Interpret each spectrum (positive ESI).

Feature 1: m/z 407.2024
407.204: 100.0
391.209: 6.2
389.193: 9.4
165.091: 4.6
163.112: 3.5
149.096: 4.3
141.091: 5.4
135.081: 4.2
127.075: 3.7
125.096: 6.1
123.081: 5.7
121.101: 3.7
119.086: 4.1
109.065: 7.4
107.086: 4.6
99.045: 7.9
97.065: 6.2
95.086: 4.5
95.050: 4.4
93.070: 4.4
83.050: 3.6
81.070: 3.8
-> Level 4: C17H30N2O9 | [M+H]+. Observed at 2.9 min.
Assigned peaks: 81.070 = C6H9+; 83.050 = C5H7O+; 93.070 = C7H9+; 95.050 = C6H7O+; 95.086 = C7H11+; 97.065 = C6H9O+; 99.045 = C5H7O2+; 107.086 = C8H11+; 109.065 = C7H9O+; 119.086 = C9H11+; 127.075 = C7H11O2+; 141.091 = C8H13O2+; 163.112 = C11H15O+; 165.091 = C10H13O2+; 389.193 = C17H29N2O8+ (loss of H2O); 407.204 = C17H31N2O9+ (precursor)

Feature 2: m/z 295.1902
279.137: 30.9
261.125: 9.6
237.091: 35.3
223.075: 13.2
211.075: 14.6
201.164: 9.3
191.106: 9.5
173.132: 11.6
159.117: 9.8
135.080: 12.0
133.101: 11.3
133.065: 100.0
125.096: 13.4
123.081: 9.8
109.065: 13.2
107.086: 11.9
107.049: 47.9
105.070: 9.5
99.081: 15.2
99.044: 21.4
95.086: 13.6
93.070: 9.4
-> C17H27O4+; most likely C17H26O4 as [M+H]+. No structure assigned. (p = 0.94). Observed at 2.9 min.
Assigned peaks: 93.070 = C7H9+; 95.086 = C7H11+; 99.044 = C5H7O2+; 99.081 = C6H11O+; 105.070 = C8H9+; 107.049 = C7H7O+; 107.086 = C8H11+; 109.065 = C7H9O+; 133.065 = C9H9O+; 159.117 = C12H15+; 173.132 = C13H17+; 191.106 = C12H15O2+; 201.164 = C15H21+ (loss of C2H6O4)

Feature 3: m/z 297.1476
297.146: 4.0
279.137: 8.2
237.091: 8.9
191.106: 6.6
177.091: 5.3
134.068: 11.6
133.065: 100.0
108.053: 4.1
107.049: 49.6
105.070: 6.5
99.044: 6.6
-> Ion formula C19H21O3+; adduct and structure open. (p = 1.00). Observed at 2.9 min.
Assigned peaks: 99.044 = C5H7O2+; 105.070 = C8H9+; 107.049 = C7H7O+; 133.065 = C9H9O+; 177.091 = C11H13O2+; 191.106 = C12H15O2+; 237.091 = C16H13O2+ (loss of C3H8O); 279.137 = C19H19O2+ (loss of H2O); 297.146 = C19H21O3+ (precursor)

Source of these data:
Source given for the study: environmental samples
MS platform: Q Exactive
Preparation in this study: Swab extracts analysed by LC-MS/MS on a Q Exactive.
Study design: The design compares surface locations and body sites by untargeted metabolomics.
Area: Driver
Material: car surface swab
Data set: MS Human habitat Group 3
